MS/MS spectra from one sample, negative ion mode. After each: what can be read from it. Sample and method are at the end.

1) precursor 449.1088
Main peaks, above 20% of base peak | 93.033	123.044	149.023	193.013	243.066 [C14H11O4-]	449.109 [precursor]
Other peaks, below 20% | 59.012	81.033	105.033	108.021	117.033	201.055 [C12H9O3-]	244.070	269.046 [C15H9O5-]	287.056 [C15H11O6-]	329.066 [C17H13O7-]	355.067 [C15H15O10-]	359.079 [C18H15O8-]
Assignment: Likely formula C21H22O11 ([M-H]-, ion C21H21O11-). CE 27.5.

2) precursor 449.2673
Main peaks, above 20% of base peak | 281.249 [C18H33O2-]
Other peaks, below 20% | 78.958	110.984	167.011	185.022	282.252	449.268 [precursor]
Assignment: Likely formula C22H43O7P ([M-H]-, ion C22H42O7P-). Likely class: Glycerophospholipids. CE 27.5.
Candidates for C22H43O7P [M-H]-, with the chance of each: 0.47 CCCCCCCCC=CCCCCCCCC(=O)OCC(O)COP(=O)(O)OC | 0.17 CCCCCCCCC=CCCCCCCCC(=O)OC(CO)COP(=O)(O)OC | 0.04 (2-methoxy-3-phosphonooxypropyl) (Z)-octadec-9-enoate, CCCCCCCCC=CCCCCCCCC(=O)OCC(COP(=O)(O)O)OC | 0.32 not listed

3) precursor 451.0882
Main peaks, above 20% of base peak | 59.013	61.987	287.021	288.027 [C14H8O7-•]	316.022 [C15H8O8-•]	331.046 [C16H11O8-]	451.088 [precursor]
Other peaks, below 20% | 71.013	89.023	101.023	125.023	165.018	245.009	273.005	274.012	301.035	331.083 [C17H15O7-]	361.056 [C17H13O9-]
Assignment: Composition C20H19O12-; not identified further. CE 27.5.

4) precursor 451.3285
Main peaks, above 20% of base peak | 83.049	451.329 [precursor]
Other peaks, below 20% | 81.033 [C3H3N3-•]	108.044	125.023	125.071	143.082	168.006	207.150 [C12H19N2O-]	224.176 [C12H22N3O-]	225.160 [C12H21N2O2-]	242.187 [C12H24N3O2-]	324.265 [C18H34N3O2-]	333.229 [C18H29N4O2-]	351.240 [C18H31N4O3-]	367.271 [C19H35N4O3-]	433.318 [C24H41N4O3-]	434.321
Assignment: Composition C24H43N4O4-; not identified further. CE 27.5.

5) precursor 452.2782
Main peaks, above 20% of base peak | 78.958	452.278 [precursor]
Other peaks, below 20% | 96.968	152.995	171.006	255.233 [C16H31O2-]
Assignment: [M-H]- of LPE 16:0, C21H44NO7P (rule-based lipid annotation). CE 27.5.

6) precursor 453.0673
Main peaks, above 20% of base peak | 59.013	125.023	259.024 [C13H7O6-]	271.025	287.020	289.036 [C14H9O7-]	290.007	315.014	333.025 [C15H9O9-]	420.070	435.057 [C19H15O12-]	453.067 [precursor]
Other peaks, below 20% | 137.023	151.003	233.045 [C12H9O5-]	243.029	261.040	272.032 [C14H8O6-•]
Assignment: Likely formula C19H18O13 ([M-H]-, ion C19H17O13-). CE 27.5.

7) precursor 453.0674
Main peaks, above 20% of base peak | 125.023	153.018	243.029	259.024 [C13H7O6-]	271.024	272.033 [C14H8O6-•]	287.020	289.035 [C14H9O7-]	290.007	301.033	315.015	333.025 [C15H9O9-]	420.070	435.058 [C19H15O12-]	453.067 [precursor]
Other peaks, below 20% | 229.014	261.039	363.037 [C16H11O10-]
Assignment: Likely formula C19H18O13 ([M-H]-, ion C19H17O13-). CE 27.5.

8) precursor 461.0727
Main peaks, above 20% of base peak | 285.040 [C15H9O6-]
Other peaks, below 20% | 59.012	71.013	85.028	113.023	145.029	175.024	185.060	187.039	213.055 [C13H9O3-]	229.050	241.050 [C14H9O4-]	284.033	286.044	461.072 [precursor]
Assignment: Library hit: Kaempferol 3-glucuronide; C21H18O12; [M-H]-; O=C(O)C1OC(Oc2c(-c3ccc(O)cc3)oc3cc(O)cc(O)c3c2=O)C(O)C(O)C1O. The spectrum does not separate it from Scutellarein-7-glucuronide (O=C(O)C1OC(Oc2cc3oc(-c4ccc(O)cc4)cc(=O)c3c(O)c2O)C(O)C(O)C1O). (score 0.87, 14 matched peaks). CE 27.5.

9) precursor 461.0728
Main peaks, above 20% of base peak | 285.040 [C15H9O6-]
Other peaks, below 20% | 59.012	71.013	75.007	85.028	93.033	99.008	113.023	135.044	175.024 [C6H7O6-]	179.034	185.060 [C12H9O2-]	187.040 [C11H7O3-]	227.035 [C13H7O4-]	229.050 [C13H9O4-]	257.045 [C14H9O5-]	286.044	461.070 [precursor]
Assignment: [M-H]- of Kaempferol 3-glucuronide (C21H18O12); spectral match. O=C(O)C1OC(Oc2c(-c3ccc(O)cc3)oc3cc(O)cc(O)c3c2=O)C(O)C(O)C1O A positional isomer or stereoisomer could give the same spectrum. CE 27.5.

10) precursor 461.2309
Main peaks, above 20% of base peak | 78.958	110.984	167.011	293.212 [C18H29O3-]	461.232 [precursor]
Other peaks, below 20% | 59.012	75.007	109.064	152.995	185.021 [C4H10O6P-]	195.138 [C12H19O2-]	207.102 [C12H15O3-]	223.134 [C13H19O3-]	225.113 [C12H17O4-]	256.131	275.201 [C18H27O2-]	294.216
Assignment: Composition C22H38O8P-; not identified further. CE 27.5.

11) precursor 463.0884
Main peaks, above 20% of base peak | 75.007	300.027 [C15H8O7-•]	343.046 [C17H11O8-]	373.056 [C18H13O9-]	463.088 [precursor]
Other peaks, below 20% | 59.012	133.028	149.024	165.019 [C8H5O4-]	193.014 [C9H5O5-]	207.029 [C10H7O5-]	209.118	301.034	313.036 [C16H9O7-]	315.051 [C16H11O7-]	344.049	403.066	445.078 [C21H17O11-]
Assignment: Likely formula C21H20O12 ([M-H]-, ion C21H19O12-). CE 27.5.

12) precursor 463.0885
Main peaks, above 20% of base peak | 209.118	258.017	259.025 [C13H7O6-]	271.025	272.032 [C14H8O6-•]	301.035 [C15H9O7-]	331.046 [C16H11O8-]	463.088 [precursor]
Other peaks, below 20% | 59.013	71.013	89.023	199.133	227.129	253.093	285.040 [C15H9O6-]	287.046	302.039	445.078 [C21H17O11-]
Assignment: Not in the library, but it fragments like Isomangiferin (O=c1c2cc(O)c(O)cc2oc2c(C3OC(CO)C(O)C(O)C3O)c(O)cc(O)c12) offset by +42.0106 = +C2H2O. (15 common, 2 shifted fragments) Ion C21H19O12-, neutral C21H20O12. The scaffold is a hypothesis. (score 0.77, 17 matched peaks). CE 27.5.

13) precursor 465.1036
Main peaks, above 20% of base peak | 285.040 [C15H9O6-]	313.035 [C16H9O7-]	433.077 [C20H17O11-]
Other peaks, below 20% | 59.013	71.013	109.028	125.023	185.118	229.050	229.144	256.038	271.025	284.032	314.039	316.022	343.045 [C17H11O8-]	434.080	465.102 [precursor]
Assignment: Likely formula C21H22O12 ([M-H]-, ion C21H21O12-). CE 27.5.

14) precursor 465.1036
Main peaks, above 20% of base peak | 285.040 [C15H9O6-]	313.035 [C16H9O7-]	433.077 [C20H17O11-]
Other peaks, below 20% | 59.013	71.013	109.028	125.023	185.118	229.050	229.144	256.038	271.025	284.032	314.039	316.022	343.045 [C17H11O8-]	434.080	465.102 [precursor]
Assignment: Likely formula C21H22O12 ([M-H]-, ion C21H21O12-). CE 27.5.

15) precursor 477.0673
Main peaks, above 20% of base peak | 151.003	301.035 [C15H9O7-]
Other peaks, below 20% | 63.023	65.002	71.013	83.013	107.013	109.029	113.023	121.028	163.002	178.998	211.039 [C13H7O3-]	227.034	245.045 [C13H9O5-]	255.030	302.038	477.066 [precursor]
Assignment: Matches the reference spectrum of Quercetin-3-O-glucuronide. Formula C21H18O13, ion [M-H]-, structure O=C(O)C1OC(Oc2c(-c3ccc(O)c(O)c3)oc3cc(O)cc(O)c3c2=O)C(O)C(O)C1O. Regioisomers cannot be ruled out by MS2. CE 27.5.

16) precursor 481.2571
Main peaks, above 20% of base peak | 78.958	152.995	245.043 [C6H14O8P-]	253.217 [C16H29O2-]	481.257 [precursor]
Other peaks, below 20% | 96.968	171.006	227.032 [C6H12O7P-]	246.047	254.221
Assignment: Lipid: LPG 16:1 (C22H43O9P, [M-H]-). CE 27.5.

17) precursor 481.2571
Main peaks, above 20% of base peak | 78.958	152.995	245.043 [C6H14O8P-]	253.217 [C16H29O2-]	481.257 [precursor]
Other peaks, below 20% | 96.969	171.006	227.032	246.047	254.220
Assignment: lysophosphatidylglycerol; LPG 16:1; C22H43O9P; [M-H]-. Double-bond position and branching are not determined. CE 27.5.

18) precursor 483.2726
Main peaks, above 20% of base peak | 255.233 [C16H31O2-]	483.273 [precursor]
Other peaks, below 20% | 78.958	152.995	227.033	256.236
Assignment: [M-H]- of LPG 16:0, C22H45O9P (rule-based lipid annotation). CE 27.5.

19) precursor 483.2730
Main peaks, above 20% of base peak | 152.995	255.233 [C16H31O2-]	483.273 [precursor]
Other peaks, below 20% | 78.958	227.032	256.236
Assignment: Level 3: LPG 16:0 | C22H45O9P | [M-H]-. CE 27.5.

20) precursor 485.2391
Main peaks, above 20% of base peak | 249.149 [C15H21O3-]	253.093 [C9H17O8-]
Other peaks, below 20% | 59.013	69.033	71.013	89.023	101.023	113.023	161.044	193.123	205.123 [C13H17O2-]	205.159	221.154 [C14H21O2-]	231.139 [C15H19O2-]	250.153	485.240 [precursor]
Assignment: Composition C24H37O10-; not identified further. CE 27.5.

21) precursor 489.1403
Main peaks, above 20% of base peak | 271.025	272.033 [C14H8O6-•]	297.040	327.087 [C18H15O6-]	369.098 [C20H17O7-]	399.108 [C21H19O8-]	489.140 [precursor]
Other peaks, below 20% | 59.013	259.025 [C13H7O6-]	270.017	273.037	283.025	339.087 [C19H15O6-]	340.094	370.101	381.098 [C21H17O7-]	400.112	471.130
Assignment: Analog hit: Irisxanthone | COc1c(O)ccc2c(=O)c3c(O)c(C4OC(CO)C(O)C(O)C4O)c(O)cc3oc12 | [M-H]- | delta +54.0470 | +C4H6. (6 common, 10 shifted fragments) Likely C24H26O11, observed as [M-H]-. The formula is firmer than the structure. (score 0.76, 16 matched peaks). CE 27.5.

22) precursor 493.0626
Main peaks, above 20% of base peak | 317.030 [C15H9O8-]
Other peaks, below 20% | 59.012	71.013	95.013	111.008	113.023	121.029 [C7H5O2-]	139.003	149.023	165.990	166.998	194.993	199.040 [C12H7O3-]	245.045 [C13H9O5-]	271.025	299.020	318.033	493.061 [precursor]
Assignment: Neutral formula C21H18O14 ([M-H]-); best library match Hibifolin, SMILES O=C(O)C1OC(Oc2c(O)cc(O)c3c(=O)c(O)c(-c4ccc(O)c(O)c4)oc23)C(O)C(O)C1O. Regioisomers cannot be ruled out by MS2. CE 27.5.

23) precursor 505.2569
Main peaks, above 20% of base peak | 152.995	277.217 [C18H29O2-]	505.257 [precursor]
Other peaks, below 20% | 78.958	171.006	227.032	278.221
Assignment: LPG 18:3, C24H43O9P, [M-H]-; lysophosphatidylglycerol by its class-specific fragments. CE 27.5.

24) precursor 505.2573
Main peaks, above 20% of base peak | 78.958	152.995	277.217 [C18H29O2-]	505.257 [precursor]
Other peaks, below 20% | 96.968	171.005	227.032 [C6H12O7P-]	245.043	278.221
Assignment: LPG 18:3, C24H43O9P, [M-H]-; lysophosphatidylglycerol by its class-specific fragments. CE 27.5.

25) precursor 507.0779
Main peaks, above 20% of base peak | 270.017	285.005	297.004	299.020	311.020	327.015	357.025 [C17H9O9-]	387.035 [C18H11O10-]	417.047 [C19H13O11-]	507.078 [precursor]
Other peaks, below 20% | 243.029 [C13H7O5-]	271.024	272.031	301.036 [C15H9O7-]	339.015	387.110	447.056 [C20H15O12-]	489.067 [C22H17O13-]
Assignment: Composition C22H19O14-; not identified further. CE 27.5.

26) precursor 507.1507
Main peaks, above 20% of base peak | 387.109 [C20H19O8-]	507.151 [precursor]
Other peaks, below 20% | 125.023	167.034	193.013	197.045 [C9H9O5-]	287.093 [C16H15O5-]	297.077 [C17H13O5-]	313.072 [C17H13O6-]	315.088 [C17H15O6-]	325.072 [C18H13O6-]	343.082 [C18H15O7-]	355.083 [C19H15O7-]	373.092	388.112	417.119 [C21H21O9-]	418.121	489.140 [C24H25O11-]
Assignment: Likely formula C24H28O12 ([M-H]-, ion C24H27O12-). CE 27.5.

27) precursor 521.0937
Main peaks, above 20% of base peak | 73.028	117.018	283.025	301.035 [C15H9O7-]	403.067 [C19H15O10-]	421.077 [C19H17O11-]
Other peaks, below 20% | 99.008	211.040	227.034	255.030	259.024 [C13H7O6-]	271.025	273.040	284.028	331.046 [C16H11O8-]	404.070	422.081	431.146
Assignment: Composition C23H21O14-; not identified further. CE 27.5.

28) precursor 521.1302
Main peaks, above 20% of base peak | 283.025	403.067 [C19H15O10-]
Other peaks, below 20% | 160.052	175.076	183.044	211.039	227.035 [C13H7O4-]	255.030	272.032	284.028	285.040	315.051	325.035 [C17H9O7-]	329.139 [C19H21O5-]	401.087 [C20H17O9-]	404.070	521.130 [precursor]
Assignment: Likely formula C24H26O13 ([M-H]-, ion C24H25O13-). CE 27.5.

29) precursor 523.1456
Main peaks, above 20% of base peak | 115.039	241.050 [C14H9O4-]	269.045 [C15H9O5-]	287.056 [C15H11O6-]	389.088 [C19H17O9-]	403.104 [C20H19O9-]	407.099 [C19H19O10-]
Other peaks, below 20% | 59.012	135.045 [C8H7O2-]	149.023	167.034	259.061 [C14H11O5-]	270.048	288.059	299.056 [C16H11O6-]	317.067 [C16H13O7-]	505.134	523.147 [precursor]
Assignment: Likely formula C24H28O13 ([M-H]-, ion C24H27O13-). CE 27.5.

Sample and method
Species named by the depositors: Bombax ceiba
MS platform: Q Exactive
Project: Reference metabolome of Bombax ceiba, several tissues, redundant spectra removed
